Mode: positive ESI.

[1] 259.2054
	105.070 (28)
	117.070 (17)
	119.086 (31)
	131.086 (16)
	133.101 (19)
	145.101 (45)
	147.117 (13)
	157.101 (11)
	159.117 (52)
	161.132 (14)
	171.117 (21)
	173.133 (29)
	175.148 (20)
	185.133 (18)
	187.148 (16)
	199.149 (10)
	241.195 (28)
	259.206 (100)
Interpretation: Composition C18H27O+; not identified further. Estimated probability 1.00. Retention time: 5.2 min.
Annotated peaks: 259.206 C18H27O+ precursor; 241.195 C18H25+; 199.149 C15H19+; 187.148 C14H19+; 185.133 C14H17+; 175.148 C13H19+; 173.133 C13H17+; 171.117 C13H15+; 161.132 C12H17+; 159.117 C12H15+; 157.101 C12H13+; 147.117 C11H15+; 145.101 C11H13+; 133.101 C10H13+; 131.086 C10H11+; 119.086 C9H11+; 117.070 C9H9+; 105.070 C8H9+

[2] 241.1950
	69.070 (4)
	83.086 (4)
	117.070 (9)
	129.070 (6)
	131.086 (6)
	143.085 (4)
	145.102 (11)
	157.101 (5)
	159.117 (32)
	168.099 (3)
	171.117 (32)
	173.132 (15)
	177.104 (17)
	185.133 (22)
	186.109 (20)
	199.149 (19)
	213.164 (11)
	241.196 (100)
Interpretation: Composition C18H25+; not identified further. Estimated probability 1.00. Retention time: 5.2 min.
Annotated peaks: 241.196 C18H25+ precursor; 213.164 C16H21+; 199.149 C15H19+; 185.133 C14H17+; 173.132 C13H17+; 171.117 C13H15+; 159.117 C12H15+; 157.101 C12H13+; 145.102 C11H13+; 143.085 C11H11+; 131.086 C10H11+; 129.070 C10H9+; 117.070 C9H9+; 83.086 C6H11+; 69.070 C5H9+

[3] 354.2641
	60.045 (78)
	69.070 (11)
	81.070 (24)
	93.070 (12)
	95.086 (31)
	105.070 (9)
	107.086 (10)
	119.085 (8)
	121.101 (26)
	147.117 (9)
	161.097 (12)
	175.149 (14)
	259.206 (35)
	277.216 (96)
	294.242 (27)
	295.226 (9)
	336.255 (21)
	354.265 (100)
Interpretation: Likely formula C20H35NO4 ([M+H]+, ion C20H36NO4+). Estimated probability 0.82. Retention time: 5.2 min.
Annotated peaks: 354.265 C20H36NO4+ precursor; 336.255 C20H34NO3+; 295.226 C18H31O3+; 294.242 C18H32NO2+; 277.216 C18H29O2+; 259.206 C18H27O+; 175.149 C13H19+; 147.117 C11H15+; 121.101 C9H13+; 119.085 C9H11+; 107.086 C8H11+; 105.070 C8H9+; 95.086 C7H11+; 93.070 C7H9+; 81.070 C6H9+; 69.070 C5H9+; 60.045 C2H6NO+

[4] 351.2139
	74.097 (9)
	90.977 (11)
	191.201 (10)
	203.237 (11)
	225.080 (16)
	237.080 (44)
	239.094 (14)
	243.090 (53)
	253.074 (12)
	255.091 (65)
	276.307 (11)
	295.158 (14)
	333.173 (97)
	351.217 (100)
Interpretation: No annotation. Retention time: 5.3 min.

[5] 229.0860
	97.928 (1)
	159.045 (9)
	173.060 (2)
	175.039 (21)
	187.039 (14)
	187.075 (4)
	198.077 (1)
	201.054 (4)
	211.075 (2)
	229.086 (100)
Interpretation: Composition C14H13O3+; not identified further. Likely class: Coumarins and derivatives. Estimated probability 1.00. Retention time: 5.3 min.
Candidates, with the chance of each: CC1(C)Oc2ccc3ccc(=O)oc3c2CC1O as [M+H-H2O]+ 10%; Seselin, CC1(C)C=Cc2c(ccc3ccc(=O)oc23)O1 as [M+H]+ 5%; angenomalin, C=C(C)C1Cc2c(ccc3ccc(=O)oc23)O1 as [M+H]+ 4%; something else 81%
Annotated peaks: 229.086 C14H13O3+ precursor; 211.075 C14H11O2+; 201.054 C12H9O3+; 187.075 C12H11O2+; 187.039 C11H7O3+; 175.039 C10H7O3+; 173.060 C11H9O2+; 159.045 C10H7O2+

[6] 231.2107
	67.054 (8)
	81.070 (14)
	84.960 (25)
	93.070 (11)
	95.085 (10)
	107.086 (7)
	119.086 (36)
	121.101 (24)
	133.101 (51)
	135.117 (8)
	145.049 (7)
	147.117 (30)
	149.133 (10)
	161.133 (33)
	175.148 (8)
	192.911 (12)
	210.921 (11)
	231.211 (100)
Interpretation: Composition C17H27+; not identified further. Estimated probability 0.97. Retention time: 5.3 min.
Annotated peaks: 231.211 C17H27+ precursor; 175.148 C13H19+; 161.133 C12H17+; 149.133 C11H17+; 147.117 C11H15+; 135.117 C10H15+; 133.101 C10H13+; 121.101 C9H13+; 119.086 C9H11+; 107.086 C8H11+; 95.085 C7H11+; 93.070 C7H9+; 81.070 C6H9+; 67.054 C5H7+

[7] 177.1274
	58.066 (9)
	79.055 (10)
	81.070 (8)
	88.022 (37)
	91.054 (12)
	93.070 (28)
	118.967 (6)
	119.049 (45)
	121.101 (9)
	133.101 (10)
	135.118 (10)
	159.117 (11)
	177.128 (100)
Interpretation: Composition C12H17O+; not identified further. Estimated probability 1.00. Retention time: 5.4 min.
Annotated peaks: 177.128 C12H17O+ precursor; 159.117 C12H15+; 135.118 C10H15+; 133.101 C10H13+; 121.101 C9H13+; 119.049 C8H7O+; 93.070 C7H9+; 91.054 C7H7+; 81.070 C6H9+; 79.055 C6H7+

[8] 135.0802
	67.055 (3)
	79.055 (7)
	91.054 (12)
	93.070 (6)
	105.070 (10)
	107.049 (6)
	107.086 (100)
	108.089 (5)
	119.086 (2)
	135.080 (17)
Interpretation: Composition C9H11O+; not identified further. Estimated probability 1.00. Retention time: 5.5 min.
Annotated peaks: 135.080 C9H11O+ precursor; 107.086 C8H11+; 107.049 C7H7O+; 105.070 C8H9+; 93.070 C7H9+; 91.054 C7H7+; 79.055 C6H7+

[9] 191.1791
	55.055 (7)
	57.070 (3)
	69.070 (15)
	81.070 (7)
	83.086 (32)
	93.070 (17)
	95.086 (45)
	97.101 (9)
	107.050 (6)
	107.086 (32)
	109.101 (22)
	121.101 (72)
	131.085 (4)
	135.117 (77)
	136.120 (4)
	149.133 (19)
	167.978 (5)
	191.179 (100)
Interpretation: Composition C14H23+; not identified further. Estimated probability 1.00. Retention time: 5.6 min.
Annotated peaks: 191.179 C14H23+ precursor; 149.133 C11H17+; 135.117 C10H15+; 121.101 C9H13+; 109.101 C8H13+; 107.086 C8H11+; 97.101 C7H13+; 95.086 C7H11+; 93.070 C7H9+; 83.086 C6H11+; 81.070 C6H9+; 69.070 C5H9+; 57.070 C4H9+; 55.055 C4H7+

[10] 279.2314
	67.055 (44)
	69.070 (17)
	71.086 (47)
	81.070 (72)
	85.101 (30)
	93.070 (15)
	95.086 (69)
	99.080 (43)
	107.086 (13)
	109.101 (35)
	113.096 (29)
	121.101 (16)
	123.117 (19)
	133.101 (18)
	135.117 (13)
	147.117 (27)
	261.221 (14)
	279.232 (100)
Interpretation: Composition C18H31O2+; not identified further. Likely class: Fatty Acyls. Estimated probability 1.00. Retention time: 5.6 min.
Annotated peaks: 279.232 C18H31O2+ precursor; 261.221 C18H29O+; 147.117 C11H15+; 135.117 C10H15+; 133.101 C10H13+; 123.117 C9H15+; 121.101 C9H13+; 113.096 C7H13O+; 109.101 C8H13+; 107.086 C8H11+; 99.080 C6H11O+; 95.086 C7H11+; 93.070 C7H9+; 85.101 C6H13+; 81.070 C6H9+; 71.086 C5H11+; 69.070 C5H9+; 67.055 C5H7+

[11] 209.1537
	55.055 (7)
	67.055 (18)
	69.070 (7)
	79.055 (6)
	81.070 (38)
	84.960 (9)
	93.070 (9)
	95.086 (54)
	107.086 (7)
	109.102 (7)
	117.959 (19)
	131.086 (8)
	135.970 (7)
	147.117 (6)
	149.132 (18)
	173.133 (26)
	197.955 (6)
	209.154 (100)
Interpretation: Composition C13H21O2+; not identified further. Estimated probability 1.00. Retention time: 5.7 min.
Annotated peaks: 209.154 C13H21O2+ precursor; 173.133 C13H17+; 149.132 C11H17+; 147.117 C11H15+; 131.086 C10H11+; 109.102 C8H13+; 107.086 C8H11+; 95.086 C7H11+; 93.070 C7H9+; 81.070 C6H9+; 79.055 C6H7+; 69.070 C5H9+; 67.055 C5H7+; 55.055 C4H7+

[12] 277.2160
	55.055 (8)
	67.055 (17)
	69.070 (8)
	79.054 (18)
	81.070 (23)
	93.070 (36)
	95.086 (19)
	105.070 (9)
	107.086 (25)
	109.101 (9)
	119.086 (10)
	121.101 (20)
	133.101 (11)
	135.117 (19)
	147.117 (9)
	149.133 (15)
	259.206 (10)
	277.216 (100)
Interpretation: Composition C18H29O2+; not identified further. Estimated probability 1.00. Retention time: 5.7 min.
Annotated peaks: 277.216 C18H29O2+ precursor; 259.206 C18H27O+; 149.133 C11H17+; 147.117 C11H15+; 135.117 C10H15+; 133.101 C10H13+; 121.101 C9H13+; 119.086 C9H11+; 109.101 C8H13+; 107.086 C8H11+; 105.070 C8H9+; 95.086 C7H11+; 93.070 C7H9+; 81.070 C6H9+; 79.054 C6H7+; 69.070 C5H9+; 67.055 C5H7+; 55.055 C4H7+

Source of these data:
MS platform: Q Exactive
Method: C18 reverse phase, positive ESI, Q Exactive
Run type: standard
Data set: ONR Primary Bile acids
